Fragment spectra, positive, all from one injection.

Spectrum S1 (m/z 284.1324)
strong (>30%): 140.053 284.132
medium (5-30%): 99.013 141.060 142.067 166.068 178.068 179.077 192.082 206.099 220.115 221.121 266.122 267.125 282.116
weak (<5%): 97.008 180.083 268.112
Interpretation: C14H22NO3S+; most likely C14H21NO3S as [M+H]+. No structure assigned. Confidence 0.91. tR 107 s.
Assigned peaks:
284.132: precursor
268.112: C14H20O3S+•
266.122: C14H20NO2S+ (H2O lost)
220.115: C13H18NS+ (CH2O2 + H2O lost)
206.099: C12H16NS+ (C2H6O3 lost)
179.077: C10H13NS+•
142.067: C7H12NS+

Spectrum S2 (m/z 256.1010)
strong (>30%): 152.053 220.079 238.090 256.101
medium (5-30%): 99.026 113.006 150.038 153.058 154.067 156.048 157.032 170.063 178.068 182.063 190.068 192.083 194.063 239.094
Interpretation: Composition C12H18NO3S+; not identified further. Confidence 0.99. tR 155 s.
Assigned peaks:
256.101: precursor
238.090: C12H16NO2S+ (H2O lost)
220.079: C12H14NOS+ (2 H2O lost)
194.063: C10H12NOS+ (C2H6O2 lost)
192.083: C11H14NS+ (CH2O2 + H2O lost)
190.068: C11H12NS+ (CH6O3 lost)
182.063: C9H12NOS+ (C3H6O2 lost)
170.063: C8H12NOS+ (C4H6O2 lost)
157.032: C7H9O2S+ (C5H9NO lost)
156.048: C7H10NOS+
150.038: C8H8NS+
113.006: C5H5OS+
99.026: C5H7S+

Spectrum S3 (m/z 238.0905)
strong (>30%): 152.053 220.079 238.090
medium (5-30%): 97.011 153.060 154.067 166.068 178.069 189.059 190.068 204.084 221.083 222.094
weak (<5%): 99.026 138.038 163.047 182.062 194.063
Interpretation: Composition C12H16NO2S+; not identified further. Confidence 0.98. tR 160 s.
Assigned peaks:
238.090: precursor
220.079: C12H14NOS+ (H2O lost)
194.063: C10H12NOS+ (C2H4O lost)
190.068: C11H12NS+ (CH4O2 lost)
99.026: C5H7S+
97.011: C5H5S+

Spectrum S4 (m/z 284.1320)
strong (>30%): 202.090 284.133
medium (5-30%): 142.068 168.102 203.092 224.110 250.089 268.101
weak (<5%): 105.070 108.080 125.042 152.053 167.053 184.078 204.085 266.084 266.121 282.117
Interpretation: C14H22NO3S+; most likely C14H21NO3S as [M+H]+. No structure assigned. Confidence 0.83. tR 165 s.
Assigned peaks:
284.133: precursor
268.101: C13H18NO3S+ (CH4 lost)
266.121: C14H20NO2S+ (H2O lost)
250.089: C13H16NO2S+ (CH6O lost)
204.085: C12H14NS+ (C2H8O3 lost)
202.090: C9H16NO2S+ (C5H6O lost)
184.078: C9H14NOS+
168.102: C9H14NO2+
167.053: C9H11OS+
142.068: C7H12NS+
125.042: C7H9S+
108.080: C7H10N+
105.070: C8H9+

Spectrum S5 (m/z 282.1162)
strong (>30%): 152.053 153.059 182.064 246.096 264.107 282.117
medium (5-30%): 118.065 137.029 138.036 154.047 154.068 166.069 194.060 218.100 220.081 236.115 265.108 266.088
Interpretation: C14H20NO3S+; most likely C14H19NO3S as [M+H]+. No structure assigned. Confidence 0.92. tR 172 s.
Assigned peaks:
282.117: precursor
264.107: C14H18NO2S+ (H2O lost)
246.096: C14H16NOS+ (2 H2O lost)
218.100: C13H16NS+ (CH2O2 + H2O lost)
182.064: C9H12NOS+
118.065: C8H8N+

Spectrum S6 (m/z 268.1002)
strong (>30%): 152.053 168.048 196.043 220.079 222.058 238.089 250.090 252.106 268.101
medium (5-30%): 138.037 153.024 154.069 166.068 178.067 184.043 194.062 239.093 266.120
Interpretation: C13H18NO3S+ fits the precursor and fragments; [M+H]+ of C13H17NO3S. Structure not assigned. tR 180 s.
Assigned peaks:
268.101: precursor
250.090: C13H16NO2S+ (H2O lost)
238.089: C12H16NO2S+ (CH2O lost)
222.058: C11H12NO2S+ (C2H6O lost)
220.079: C12H14NOS+ (CH4O2 lost)
196.043: C9H10NO2S+ (C4H8O lost)
184.043: C8H10NO2S+ (C5H8O lost)
153.024: C7H7NOS+•

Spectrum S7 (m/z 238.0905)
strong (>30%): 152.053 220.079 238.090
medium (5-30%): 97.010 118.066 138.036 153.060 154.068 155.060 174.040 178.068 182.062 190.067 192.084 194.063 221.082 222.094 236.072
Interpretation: Composition C12H16NO2S+; not identified further. Confidence 0.98. tR 205 s.
Assigned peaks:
238.090: precursor
220.079: C12H14NOS+ (H2O lost)
194.063: C10H12NOS+ (C2H4O lost)
192.084: C11H14NS+ (CH2O2 lost)
118.066: C8H8N+
97.010: C5H5S+

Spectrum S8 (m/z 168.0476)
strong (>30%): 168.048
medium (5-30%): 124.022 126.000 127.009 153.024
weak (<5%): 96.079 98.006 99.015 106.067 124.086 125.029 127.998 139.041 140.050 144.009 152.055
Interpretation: Composition C8H10NOS+; not identified further. Class: Azoles. Confidence 1.00. tR 227 s.
Assigned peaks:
153.024: C7H7NOS+•
127.009: C5H5NOS+•
126.000: C5H4NOS+ (C3H6 lost)
125.029: C6H7NS+•
124.022: C6H6NS+ (C2H4O lost)
98.006: C4H4NS+ (C4H6O lost)

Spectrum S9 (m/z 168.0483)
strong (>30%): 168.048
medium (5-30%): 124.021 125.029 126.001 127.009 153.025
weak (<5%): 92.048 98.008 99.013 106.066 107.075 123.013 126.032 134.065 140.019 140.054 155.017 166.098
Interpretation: Composition C8H10NOS+; not identified further. Class: Azoles. Confidence 1.00. tR 288 s.
Assigned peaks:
153.025: C7H7NOS+•
127.009: C5H5NOS+•
126.001: C5H4NOS+ (C3H6 lost)
125.029: C6H7NS+•
124.021: C6H6NS+ (C2H4O lost)
123.013: C6H5NS+•
106.066: C7H8N+ (CH2OS lost)

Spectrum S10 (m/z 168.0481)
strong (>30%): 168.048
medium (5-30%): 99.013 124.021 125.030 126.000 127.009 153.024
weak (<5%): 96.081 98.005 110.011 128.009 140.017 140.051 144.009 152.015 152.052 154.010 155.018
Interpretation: Composition C8H10NOS+; not identified further. Class: Azoles. Confidence 1.00. tR 319 s.
Assigned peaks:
153.024: C7H7NOS+•
140.017: C6H6NOS+ (C2H4 lost)
127.009: C5H5NOS+•
126.000: C5H4NOS+ (C3H6 lost)
125.030: C6H7NS+•
124.021: C6H6NS+ (C2H4O lost)
96.081: C6H10N+ (C2OS lost)

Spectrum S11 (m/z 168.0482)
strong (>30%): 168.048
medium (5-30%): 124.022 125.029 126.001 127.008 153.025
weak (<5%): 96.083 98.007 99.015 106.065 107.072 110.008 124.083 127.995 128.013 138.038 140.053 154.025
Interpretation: Composition C8H10NOS+; not identified further. Class: Azoles. Confidence 1.00. tR 321 s.
Assigned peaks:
153.025: C7H7NOS+•
127.008: C5H5NOS+•
126.001: C5H4NOS+ (C3H6 lost)
125.029: C6H7NS+•
124.022: C6H6NS+ (C2H4O lost)
107.072: C7H9N+•
106.065: C7H8N+ (CH2OS lost)
98.007: C4H4NS+ (C4H6O lost)

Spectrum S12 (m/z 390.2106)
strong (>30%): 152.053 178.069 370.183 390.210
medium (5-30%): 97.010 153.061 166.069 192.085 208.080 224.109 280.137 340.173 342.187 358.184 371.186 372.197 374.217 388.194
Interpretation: Composition C22H32NO3S+; not identified further. Confidence 0.91. tR 340 s.
Assigned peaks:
390.210: precursor
372.197: C22H30NO2S+ (H2O lost)
358.184: C21H28NO2S+ (CH4O lost)
342.187: C21H28NOS+ (CH4O2 lost)
340.173: C21H26NOS+ (CH6O2 lost)
280.137: C15H22NO2S+
192.085: C11H14NS+
97.010: C5H5S+

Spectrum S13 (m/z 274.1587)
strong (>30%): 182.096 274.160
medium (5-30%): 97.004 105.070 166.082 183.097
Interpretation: C20H20N+; most likely C20H19N as [M+H]+. No structure assigned. Class: Benzene and substituted derivatives. Confidence 0.97. tR 412 s.
Assigned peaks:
274.160: precursor
182.096: C13H12N+ (C7H8 lost)
105.070: C8H9+

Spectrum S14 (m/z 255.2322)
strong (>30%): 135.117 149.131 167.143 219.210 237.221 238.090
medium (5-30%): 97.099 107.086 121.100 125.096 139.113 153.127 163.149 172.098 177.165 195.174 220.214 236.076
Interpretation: Composition C16H31O2+; not identified further. Confidence 1.00. tR 467 s.
Assigned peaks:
237.221: C16H29O+ (H2O lost)
219.210: C16H27+ (2 H2O lost)
195.174: C13H23O+ (C3H8O lost)
167.143: C11H19O+ (C5H12O lost)
153.127: C10H17O+
139.113: C9H15O+
135.117: C10H15+
125.096: C8H13O+
121.100: C9H13+
107.086: C8H11+

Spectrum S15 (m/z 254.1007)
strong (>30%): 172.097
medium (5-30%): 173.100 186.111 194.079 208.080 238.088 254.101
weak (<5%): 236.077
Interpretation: C10H17NNaO5+; most likely C10H17NO5 as [M+Na]+. No structure assigned. Class: Carboxylic acids and derivatives. Confidence 0.90. tR 660 s.
Chance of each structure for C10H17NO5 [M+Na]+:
2-[acetyl(2-acetyloxyethyl)amino]ethyl acetate, CC(=O)OCCN(CCOC(C)=O)C(C)=O (42%)
(2-acetamido-3-acetyloxybutyl) acetate, CC(=O)NC(COC(C)=O)C(C)OC(C)=O (4%)
CC(=O)OCC(COC(C)=O)N(C)C(C)=O (in silico) (3%)
something else (51%)
Assigned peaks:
254.101: precursor
194.079: C8H13NNaO3+ (C2H4O2 lost)
172.097: C8H14NO3+ (C2H3NaO2 lost)

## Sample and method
Organism: Cyanobacteria
Mass spectrometer: maXis
Dataset: Cyanobacteria Plate 32 33 34
Keywords: cyanobacterial extracts
